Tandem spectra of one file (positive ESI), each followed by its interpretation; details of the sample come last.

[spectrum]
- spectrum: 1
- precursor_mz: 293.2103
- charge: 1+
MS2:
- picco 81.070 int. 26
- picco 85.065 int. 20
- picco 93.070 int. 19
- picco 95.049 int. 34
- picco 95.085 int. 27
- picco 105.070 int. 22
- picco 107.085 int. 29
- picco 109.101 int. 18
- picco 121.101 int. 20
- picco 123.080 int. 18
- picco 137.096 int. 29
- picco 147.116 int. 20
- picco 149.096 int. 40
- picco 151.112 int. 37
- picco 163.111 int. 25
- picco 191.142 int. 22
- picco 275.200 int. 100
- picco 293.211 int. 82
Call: The ion is C18H29O3+. RT 5.4 min.
Assigned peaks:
81.070 C6H9+
85.065 C5H9O+
93.070 C7H9+
95.049 C6H7O+ loss of C12H22O2
95.085 C7H11+ loss of C11H18O3
105.070 C8H9+ loss of C10H20O3
107.085 C8H11+ loss of C10H18O3
109.101 C8H13+ loss of C10H16O3
121.101 C9H13+ loss of C9H16O3
123.080 C8H11O+ loss of C10H18O2
137.096 C9H13O+ loss of C9H16O2
147.116 C11H15+ loss of C7H14O3
149.096 C10H13O+ loss of C8H16O2
151.112 C10H15O+ loss of C8H14O2
163.111 C11H15O+ loss of C7H14O2
191.142 C13H19O+ loss of C5H10O2
275.200 C18H27O2+ loss of H2O
293.211 C18H29O3+ (precursor)

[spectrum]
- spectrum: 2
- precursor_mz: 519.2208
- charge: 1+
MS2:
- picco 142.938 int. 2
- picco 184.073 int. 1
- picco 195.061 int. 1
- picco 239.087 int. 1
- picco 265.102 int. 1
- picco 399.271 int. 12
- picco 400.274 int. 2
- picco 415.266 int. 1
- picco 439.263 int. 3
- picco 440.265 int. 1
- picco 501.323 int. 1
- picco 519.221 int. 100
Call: Unassigned. RT 5.3 min.

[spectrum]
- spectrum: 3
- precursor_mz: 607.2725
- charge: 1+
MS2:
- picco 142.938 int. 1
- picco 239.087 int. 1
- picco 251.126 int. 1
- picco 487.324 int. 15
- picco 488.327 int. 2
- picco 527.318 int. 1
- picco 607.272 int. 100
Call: Unassigned. RT 5.4 min.

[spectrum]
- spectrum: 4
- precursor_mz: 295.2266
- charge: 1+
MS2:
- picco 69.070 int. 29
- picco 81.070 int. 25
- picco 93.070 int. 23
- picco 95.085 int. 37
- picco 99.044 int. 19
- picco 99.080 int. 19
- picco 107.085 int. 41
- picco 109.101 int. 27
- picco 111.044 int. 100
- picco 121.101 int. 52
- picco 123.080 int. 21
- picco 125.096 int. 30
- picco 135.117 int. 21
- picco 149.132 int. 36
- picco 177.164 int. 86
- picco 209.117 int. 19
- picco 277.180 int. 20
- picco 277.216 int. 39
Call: The ion is C18H31O3+. RT 5.4 min.
Assigned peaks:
69.070 C5H9+
81.070 C6H9+
93.070 C7H9+
95.085 C7H11+
99.044 C5H7O2+ loss of C13H24O
99.080 C6H11O+ loss of C12H20O2
107.085 C8H11+ loss of C10H20O3
109.101 C8H13+ loss of C10H18O3
111.044 C6H7O2+ loss of C12H24O
121.101 C9H13+ loss of C9H18O3
123.080 C8H11O+ loss of C10H20O2
125.096 C8H13O+ loss of C10H18O2
135.117 C10H15+ loss of C8H16O3
149.132 C11H17+ loss of C7H14O3
177.164 C13H21+ loss of C5H10O3
209.117 C12H17O3+ loss of C6H14
277.216 C18H29O2+ loss of H2O

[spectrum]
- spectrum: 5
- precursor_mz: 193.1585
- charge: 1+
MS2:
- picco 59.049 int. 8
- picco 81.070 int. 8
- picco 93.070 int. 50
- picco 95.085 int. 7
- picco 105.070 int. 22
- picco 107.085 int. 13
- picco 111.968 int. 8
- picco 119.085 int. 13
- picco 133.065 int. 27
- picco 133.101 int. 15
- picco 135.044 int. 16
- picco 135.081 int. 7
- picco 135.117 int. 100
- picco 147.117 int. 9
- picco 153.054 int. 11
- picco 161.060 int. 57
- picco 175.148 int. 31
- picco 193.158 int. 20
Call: The ion is C13H21O+. Possibly formed in the source. RT 5.2 min.
Assigned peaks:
59.049 C3H7O+ loss of C10H14
81.070 C6H9+ loss of C7H12O
93.070 C7H9+ loss of C6H12O
95.085 C7H11+ loss of C6H10O
105.070 C8H9+ loss of C5H12O
107.085 C8H11+ loss of C5H10O
119.085 C9H11+ loss of C4H10O
133.101 C10H13+ loss of C3H8O
135.081 C9H11O+ loss of C4H10
135.117 C10H15+ loss of C3H6O
147.117 C11H15+ loss of C2H6O
175.148 C13H19+ loss of H2O
193.158 C13H21O+ (precursor)

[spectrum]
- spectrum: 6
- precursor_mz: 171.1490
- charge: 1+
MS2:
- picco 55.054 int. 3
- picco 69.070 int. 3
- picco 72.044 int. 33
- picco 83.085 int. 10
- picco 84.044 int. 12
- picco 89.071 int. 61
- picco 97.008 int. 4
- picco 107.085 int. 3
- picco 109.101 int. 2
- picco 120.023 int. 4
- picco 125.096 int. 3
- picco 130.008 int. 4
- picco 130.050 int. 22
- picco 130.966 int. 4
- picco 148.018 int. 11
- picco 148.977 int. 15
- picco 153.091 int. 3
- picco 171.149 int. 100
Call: Likely formula C9H18N2O ([M+H]+, ion C9H19N2O+). RT 5.4 min.
Assigned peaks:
55.054 C4H7+ loss of C5H12N2O
69.070 C5H9+ loss of C4H10N2O
72.044 C3H6NO+ loss of C6H13N
83.085 C6H11+ loss of C3H8N2O
84.044 C4H6NO+ loss of C5H13N
89.071 C3H9N2O+ loss of C6H10
107.085 C8H11+ loss of CH8N2O
125.096 C8H13O+ loss of CH6N2
171.149 C9H19N2O+ (precursor)
Possible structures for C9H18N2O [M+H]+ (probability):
3-Cyclohexyl-1,1-dimethylurea, CN(C)C(=O)NC1CCCCC1: 0.14
not listed: 0.86

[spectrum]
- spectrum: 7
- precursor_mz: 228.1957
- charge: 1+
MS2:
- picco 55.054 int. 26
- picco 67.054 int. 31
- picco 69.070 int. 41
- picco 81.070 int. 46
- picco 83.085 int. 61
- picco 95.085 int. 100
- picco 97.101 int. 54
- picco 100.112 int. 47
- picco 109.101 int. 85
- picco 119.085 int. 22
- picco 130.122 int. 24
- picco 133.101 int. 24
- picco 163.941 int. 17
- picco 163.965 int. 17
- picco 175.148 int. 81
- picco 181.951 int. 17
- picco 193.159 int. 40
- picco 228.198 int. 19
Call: The ion is C13H26NO2+. Class: Fatty Acyls. RT 5.4 min.
Assigned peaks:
55.054 C4H7+ loss of C9H19NO2
67.054 C5H7+ loss of C8H19NO2
69.070 C5H9+ loss of C8H17NO2
81.070 C6H9+ loss of C7H17NO2
83.085 C6H11+ loss of C7H15NO2
95.085 C7H11+ loss of C6H15NO2
97.101 C7H13+ loss of C6H13NO2
100.112 C6H14N+ loss of C7H12O2
109.101 C8H13+ loss of C5H13NO2
119.085 C9H11+ loss of C4H15NO2
130.122 C7H16NO+ loss of C6H10O
133.101 C10H13+ loss of C3H13NO2
175.148 C13H19+ loss of 2 H2O + NH3
193.159 C13H21O+ loss of H2O + NH3
228.198 C13H26NO2+ (precursor)

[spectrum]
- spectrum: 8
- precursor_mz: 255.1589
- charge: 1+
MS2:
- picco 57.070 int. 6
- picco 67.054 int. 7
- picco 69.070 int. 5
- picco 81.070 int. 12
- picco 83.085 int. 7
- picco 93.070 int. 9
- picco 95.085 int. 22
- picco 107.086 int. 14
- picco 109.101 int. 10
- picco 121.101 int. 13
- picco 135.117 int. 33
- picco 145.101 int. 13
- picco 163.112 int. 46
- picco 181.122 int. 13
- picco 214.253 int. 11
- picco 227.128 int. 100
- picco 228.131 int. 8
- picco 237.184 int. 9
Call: The ion is C14H23O4+. RT 5.4 min.
Assigned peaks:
57.070 C4H9+ loss of C10H14O4
67.054 C5H7+ loss of C9H16O4
69.070 C5H9+ loss of C9H14O4
81.070 C6H9+ loss of C8H14O4
83.085 C6H11+ loss of C8H12O4
93.070 C7H9+ loss of C7H14O4
95.085 C7H11+ loss of C7H12O4
107.086 C8H11+ loss of C6H12O4
109.101 C8H13+ loss of C6H10O4
121.101 C9H13+ loss of C5H10O4
135.117 C10H15+ loss of C4H8O4
145.101 C11H13+ loss of C3H10O4
163.112 C11H15O+ loss of C3H8O3
181.122 C11H17O2+ loss of C3H6O2
227.128 C12H19O4+ loss of C2H4

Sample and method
Source given for the study: built environment
MS platform: Q Exactive
Extract: 50% ethanol
Surface location: building_door_handle
Material: metal surface swab
Setting: research building
Method: C18 positive ESI Q Exactive Plus
Data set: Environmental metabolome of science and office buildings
